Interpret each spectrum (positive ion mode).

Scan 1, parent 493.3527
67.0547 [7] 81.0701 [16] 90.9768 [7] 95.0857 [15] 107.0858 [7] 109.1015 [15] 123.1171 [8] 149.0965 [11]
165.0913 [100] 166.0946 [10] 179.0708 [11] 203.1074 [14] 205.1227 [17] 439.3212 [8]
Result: Ion C29H49O6+, likely [M+H]+ of C29H48O6; structure open. Likely class: Prenol lipids. Estimated probability 0.91. RT 323 s.
Assigned peaks: 67.0547 C5H7+ | 81.0701 C6H9+ | 95.0857 C7H11+ | 107.0858 C8H11+ | 109.1015 C8H13+ | 123.1171 C9H15+ | 149.0965 C10H13O+ | 165.0913 C10H13O2+ | 179.0708 C10H11O3+ | 203.1074 C13H15O2+ | 205.1227 C13H17O2+ | 439.3212 C29H43O3+ (loss of 3 H2O)

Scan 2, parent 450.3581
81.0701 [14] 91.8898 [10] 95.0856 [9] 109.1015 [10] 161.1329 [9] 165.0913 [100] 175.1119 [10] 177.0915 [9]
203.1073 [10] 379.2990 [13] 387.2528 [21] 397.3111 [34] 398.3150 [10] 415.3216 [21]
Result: Ion C27H48NO4+, likely [M+NH4]+ of C27H44O4; structure open. Estimated probability 0.91. RT 323 s.
Assigned peaks: 81.0701 C6H9+ | 95.0856 C7H11+ | 109.1015 C8H13+ | 161.1329 C12H17+ | 165.0913 C10H13O2+ | 175.1119 C12H15O+ | 177.0915 C11H13O2+ | 203.1073 C13H15O2+ | 379.2990 C27H39O+ (loss of H9NO3) | 397.3111 C27H41O2+ (loss of 2 H2O + NH3) | 415.3216 C27H43O3+ (loss of H2O + NH3)
Structure candidates for C27H44O4 [M+NH4]+, most likely first: Cc1c(C)c2c(c(C)c1O)CCC(C)(CCCC(C)CCCC(C)CCCC(=O)O)O2 (0.21) | 3beta,7alpha-Dihydroxy-5-cholestenoate, CC(CCCC(C)C1CCC2C3C(O)C=C4CC(O)CCC4(C)C3CCC12C)C(=O)O (0.04) | CCC1C(=O)C2C3CCC(C(C)CCC(=O)O)C3(C)CCC2C2(C)CCC(O)CC12C (0.04) | Calcitetrol, C=C1C(=CC=C2CCCC3(C)C2CCC3C(C)CCC(O)C(C)(C)O)CC(O)CC1O (0.03) | not listed (0.68)

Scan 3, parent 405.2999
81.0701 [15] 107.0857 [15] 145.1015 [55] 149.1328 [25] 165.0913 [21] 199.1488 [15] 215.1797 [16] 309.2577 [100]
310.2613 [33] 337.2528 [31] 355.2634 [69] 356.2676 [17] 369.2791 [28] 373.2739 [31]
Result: Putatively methyl (3alpha)-3-hydroxy-12-oxocholan-24-oate (C25H40O4, [M+H]+): COC(=O)CCC(C)C1CCC2C3CCC4CC(O)CCC4(C)C3CC(=O)C12C. Class: Lipids and lipid-like molecules > Steroids and steroid derivatives. RT 327 s.
Assigned peaks: 81.0701 C6H9+ | 107.0857 C8H11+ | 145.1015 C11H13+ | 149.1328 C11H17+ | 199.1488 C15H19+ | 215.1797 C16H23+ | 309.2577 C23H33+ (loss of C2H8O4) | 337.2528 C24H33O+ (loss of CH8O3) | 355.2634 C24H35O2+ (loss of CH6O2) | 369.2791 C25H37O2+ (loss of 2 H2O) | 373.2739 C24H37O3+ (loss of CH4O)

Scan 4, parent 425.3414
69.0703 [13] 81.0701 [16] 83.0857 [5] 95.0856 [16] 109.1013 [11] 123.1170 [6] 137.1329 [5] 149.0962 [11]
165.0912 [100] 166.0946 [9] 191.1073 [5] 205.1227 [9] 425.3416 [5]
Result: Ion formula C29H45O2+; adduct and structure open. Likely class: Prenol lipids. Estimated probability 1.00. RT 328 s.
Assigned peaks: 69.0703 C5H9+ | 81.0701 C6H9+ | 83.0857 C6H11+ | 95.0856 C7H11+ | 109.1013 C8H13+ | 123.1170 C9H15+ | 137.1329 C10H17+ | 149.0962 C10H13O+ | 165.0912 C10H13O2+ | 191.1073 C12H15O2+ | 205.1227 C13H17O2+ | 425.3416 C29H45O2+ precursor

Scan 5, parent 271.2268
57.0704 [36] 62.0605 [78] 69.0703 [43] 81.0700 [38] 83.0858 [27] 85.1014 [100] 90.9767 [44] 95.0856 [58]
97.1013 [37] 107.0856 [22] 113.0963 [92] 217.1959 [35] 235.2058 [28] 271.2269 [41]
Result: Ion C16H31O3+, likely [M+H]+ of C16H30O3; structure open. Likely class: Fatty Acyls. Estimated probability 0.92. RT 330 s.
Assigned peaks: 57.0704 C4H9+ | 69.0703 C5H9+ | 81.0700 C6H9+ | 83.0858 C6H11+ | 85.1014 C6H13+ | 95.0856 C7H11+ | 97.1013 C7H13+ | 107.0856 C8H11+ | 113.0963 C7H13O+ | 217.1959 C16H25+ (loss of 3 H2O) | 235.2058 C16H27O+ (loss of 2 H2O) | 271.2269 C16H31O3+ precursor
Structure candidates for C16H30O3 [M+H]+, most likely first: 10-keto palmitic acid, CCCCCCC(=O)CCCCCCCCC(=O)O (0.30) | not listed (0.70)

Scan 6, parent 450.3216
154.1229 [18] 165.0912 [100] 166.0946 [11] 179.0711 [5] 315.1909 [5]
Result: Ion formula C26H44NO5+; adduct and structure open. Estimated probability 0.93. RT 333 s.
Assigned peaks: 154.1229 C9H16NO+ | 165.0912 C10H13O2+ | 179.0711 C10H11O3+

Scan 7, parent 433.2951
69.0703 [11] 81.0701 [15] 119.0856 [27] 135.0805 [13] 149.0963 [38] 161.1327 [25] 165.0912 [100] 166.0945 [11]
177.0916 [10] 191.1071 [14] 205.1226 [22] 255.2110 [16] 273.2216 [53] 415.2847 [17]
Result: Ion formula C26H41O5+; adduct and structure open. Estimated probability 0.99. RT 341 s.
Assigned peaks: 69.0703 C5H9+ | 81.0701 C6H9+ | 119.0856 C9H11+ | 135.0805 C9H11O+ | 149.0963 C10H13O+ | 161.1327 C12H17+ | 165.0912 C10H13O2+ | 177.0916 C11H13O2+ | 191.1071 C12H15O2+ | 205.1226 C13H17O2+ | 255.2110 C19H27+ | 273.2216 C19H29O+ | 415.2847 C26H39O4+ (loss of H2O)

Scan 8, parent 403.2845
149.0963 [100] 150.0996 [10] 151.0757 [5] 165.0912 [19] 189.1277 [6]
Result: Tentative composition C25H39O4+. Estimated probability 0.78. RT 342 s.
Assigned peaks: 149.0963 C10H13O+ | 151.0757 C9H11O2+ | 165.0912 C10H13O2+ | 189.1277 C13H17O+

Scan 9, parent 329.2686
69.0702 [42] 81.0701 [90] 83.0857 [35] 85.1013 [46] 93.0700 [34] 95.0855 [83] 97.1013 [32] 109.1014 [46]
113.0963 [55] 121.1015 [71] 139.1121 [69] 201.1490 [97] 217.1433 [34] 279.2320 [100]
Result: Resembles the [M+H-H2O]+ spectrum of FA 18:1;O methyl ester (m/z 295.2632); the precursor differs by +H2O2. Ion formula C19H37O4+. Treat the relationship as a lead only. RT 348 s.
Assigned peaks: 69.0702 C5H9+ | 81.0701 C6H9+ | 83.0857 C6H11+ | 85.1013 C6H13+ | 93.0700 C7H9+ | 95.0855 C7H11+ | 97.1013 C7H13+ | 109.1014 C8H13+ | 121.1015 C9H13+ | 139.1121 C9H15O+ | 279.2320 C18H31O2+ (loss of CH6O2)

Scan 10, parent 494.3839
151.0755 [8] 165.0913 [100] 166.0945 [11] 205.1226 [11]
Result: Ion C29H52NO5+, likely [M+NH4]+ of C29H48O5; structure open. Likely class: Prenol lipids. Estimated probability 0.98. RT 349 s.
Assigned peaks: 151.0755 C9H11O2+ | 165.0913 C10H13O2+ | 205.1226 C13H17O2+
Structure candidates for C29H48O5 [M+NH4]+, most likely first: Cc1c(C)c2c(c(C)c1O)CCC(C)(CCCC(C)CCCC(C)(O)CCCC(C)C(=O)O)O2 (in silico) (0.16) | not listed (0.84)

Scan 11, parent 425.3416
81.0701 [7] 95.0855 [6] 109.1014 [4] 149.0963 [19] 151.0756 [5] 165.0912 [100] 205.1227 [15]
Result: Ion C29H45O2+, likely [M+H]+ of C29H44O2; structure open. Likely class: Prenol lipids. Estimated probability 0.87. RT 350 s.
Assigned peaks: 81.0701 C6H9+ | 95.0855 C7H11+ | 109.1014 C8H13+ | 149.0963 C10H13O+ | 151.0756 C9H11O2+ | 165.0912 C10H13O2+ | 205.1227 C13H17O2+
Structure candidates for C29H44O2 [M+H]+, most likely first: alpha-Tocotrienol, CC(C)=CCCC(C)=CCCC(C)=CCCC1(C)CCc2c(C)c(O)c(C)c(C)c2O1 (0.48) | C=C(CCC=C(C)CCC=C(C)CCC=C(C)C)CCc1c(C)c(O)c(C)c(C)c1O (0.11) | C=CC(=C(C)CCC=C(C)CCCC(C)C)C1(C)CCc2c(C)c(O)c(C)c(C)c2O1 (0.05) | not listed (0.36)

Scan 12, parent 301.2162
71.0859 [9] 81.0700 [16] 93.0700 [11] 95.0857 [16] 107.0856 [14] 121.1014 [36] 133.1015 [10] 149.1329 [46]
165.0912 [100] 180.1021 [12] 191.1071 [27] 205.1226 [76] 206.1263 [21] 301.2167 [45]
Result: Ion formula C20H29O2+; adduct and structure open. Estimated probability 1.00. RT 357 s.
Assigned peaks: 71.0859 C5H11+ | 81.0700 C6H9+ | 93.0700 C7H9+ | 95.0857 C7H11+ | 107.0856 C8H11+ | 121.1014 C9H13+ | 133.1015 C10H13+ | 149.1329 C11H17+ | 165.0912 C10H13O2+ | 191.1071 C12H15O2+ | 205.1226 C13H17O2+ (loss of C7H12) | 301.2167 C20H29O2+ precursor

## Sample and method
Source: Homo sapiens
Acquired on: Q Exactive
Preparation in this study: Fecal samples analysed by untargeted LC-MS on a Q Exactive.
Clinical group: inflammatory bowel disease
Material: feces
Study: IBD Stool Samples Metabolomics
